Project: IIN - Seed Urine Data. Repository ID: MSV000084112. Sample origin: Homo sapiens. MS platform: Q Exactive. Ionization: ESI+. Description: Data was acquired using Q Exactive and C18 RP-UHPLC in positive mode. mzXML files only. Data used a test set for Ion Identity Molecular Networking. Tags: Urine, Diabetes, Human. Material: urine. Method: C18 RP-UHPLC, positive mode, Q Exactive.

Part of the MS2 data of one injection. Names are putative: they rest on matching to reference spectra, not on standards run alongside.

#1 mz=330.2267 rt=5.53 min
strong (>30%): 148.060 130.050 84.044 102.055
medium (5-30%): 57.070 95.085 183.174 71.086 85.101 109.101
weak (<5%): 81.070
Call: C17H31NO5, seen as [M+H]+. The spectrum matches glutamate dodecanoic acid, C(CCC(=O)O)(NC(=O)CCCCCCCCCCC)C(=O)O (MSI level 2). Branching and double-bond position are not determined by this spectrum.
Peaks:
- 183.174 C12H23O+
- 148.060 C5H10NO4+
- 130.050 C5H8NO3+
- 109.101 C8H13+
- 102.055 C4H8NO2+
- 95.085 C7H11+
- 85.101 C6H13+
- 84.044 C4H6NO+
- 81.070 C6H9+
- 71.086 C5H11+
- 57.070 C4H9+

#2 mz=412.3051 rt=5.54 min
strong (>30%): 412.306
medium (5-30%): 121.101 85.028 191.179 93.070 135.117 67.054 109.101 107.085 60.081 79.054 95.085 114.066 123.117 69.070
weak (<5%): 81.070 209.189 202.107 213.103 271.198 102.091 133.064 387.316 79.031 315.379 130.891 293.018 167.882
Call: Level 3: CAR 16:2;O | C23H41NO5 | [M+H]+. The places of the oxygens and of any double bond are not determined.
Peaks:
- 412.306 precursor
- 209.189 C14H25O+
- 202.107 C9H16NO4+
- 191.179 C14H23+
- 135.117 C10H15+
- 133.064 C9H9O+
- 123.117 C9H15+
- 121.101 C9H13+
- 109.101 C8H13+
- 107.085 C8H11+
- 102.091 C5H12NO+
- 95.085 C7H11+
- 93.070 C7H9+
- 85.028 C4H5O2+
- 81.070 C6H9+
- 79.054 C6H7+
- 69.070 C5H9+
- 67.054 C5H7+
- 60.081 C3H10N+

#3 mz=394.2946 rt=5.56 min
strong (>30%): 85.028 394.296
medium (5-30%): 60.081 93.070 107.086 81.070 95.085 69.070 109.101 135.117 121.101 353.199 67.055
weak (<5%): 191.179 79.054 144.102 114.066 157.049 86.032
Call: Ion formula C23H40NO4+; adduct and structure open. Class: Fatty Acyls.
Peaks:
- 394.296 precursor
- 135.117 C10H15+
- 121.101 C9H13+
- 109.101 C8H13+
- 107.086 C8H11+
- 95.085 C7H11+
- 93.070 C7H9+
- 85.028 C4H5O2+
- 81.070 C6H9+
- 69.070 C5H9+
- 67.055 C5H7+
- 60.081 C3H10N+

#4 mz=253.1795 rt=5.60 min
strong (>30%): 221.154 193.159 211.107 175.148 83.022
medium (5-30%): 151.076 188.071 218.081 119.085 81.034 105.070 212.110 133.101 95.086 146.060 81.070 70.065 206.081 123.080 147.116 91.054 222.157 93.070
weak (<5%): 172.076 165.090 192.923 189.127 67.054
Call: Ion formula C15H25O3+; adduct and structure open.
Candidates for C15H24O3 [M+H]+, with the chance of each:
- CCC=CCC1C(=O)CCC1CCCC(=O)OC: 0.14
- CC(=O)OCC12CC=C(C)C(C1)C(C(C)C)OC2: 0.04
- none of these: 0.82
Peaks:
- 221.154 C14H21O2+ (loss of CH4O)
- 193.159 C13H21O+ (loss of C2H4O2)
- 189.127 C13H17O+ (loss of C2H8O2)
- 175.148 C13H19+ (loss of C2H6O3)
- 165.090 C10H13O2+ (loss of C5H12O)
- 151.076 C9H11O2+
- 147.116 C11H15+
- 133.101 C10H13+
- 123.080 C8H11O+
- 119.085 C9H11+
- 105.070 C8H9+
- 95.086 C7H11+
- 93.070 C7H9+
- 91.054 C7H7+
- 81.070 C6H9+
- 81.034 C5H5O+
- 67.054 C5H7+

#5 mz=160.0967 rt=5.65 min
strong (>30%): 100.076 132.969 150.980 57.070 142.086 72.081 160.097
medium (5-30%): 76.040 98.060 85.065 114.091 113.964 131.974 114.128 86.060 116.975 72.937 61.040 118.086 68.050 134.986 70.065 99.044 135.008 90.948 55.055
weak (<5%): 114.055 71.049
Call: Ion C7H14NO3+, likely [M+H]+ of C7H13NO3; structure open.
Candidates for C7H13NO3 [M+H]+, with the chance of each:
- Gly-C5:0, CCCCC(=O)NCC(=O)O: 0.07
- Isovalerylglycine, CC(C)CC(=O)NCC(=O)O: 0.04
- 2-methylbutyrylglycine, CCC(C)C(=O)NCC(=O)O: 0.03
- none of these: 0.86
Peaks:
- 160.097 precursor
- 142.086 C7H12NO2+ (loss of H2O)
- 118.086 C5H12NO2+ (loss of C2H2O)
- 114.091 C6H12NO+ (loss of CH2O2)
- 114.055 C5H8NO2+ (loss of C2H6O)
- 100.076 C5H10NO+ (loss of C2H4O2)
- 99.044 C5H7O2+ (loss of C2H7NO)
- 98.060 C5H8NO+ (loss of C2H6O2)
- 86.060 C4H8NO+ (loss of C3H6O2)
- 85.065 C5H9O+ (loss of C2H5NO2)
- 76.040 C2H6NO2+ (loss of C5H8O)
- 72.081 C4H10N+ (loss of C3H4O3)
- 71.049 C4H7O+ (loss of C3H7NO2)
- 70.065 C4H8N+ (loss of C3H6O3)
- 68.050 C4H6N+ (loss of C3H8O3)
- 57.070 C4H9+
- 55.055 C4H7+
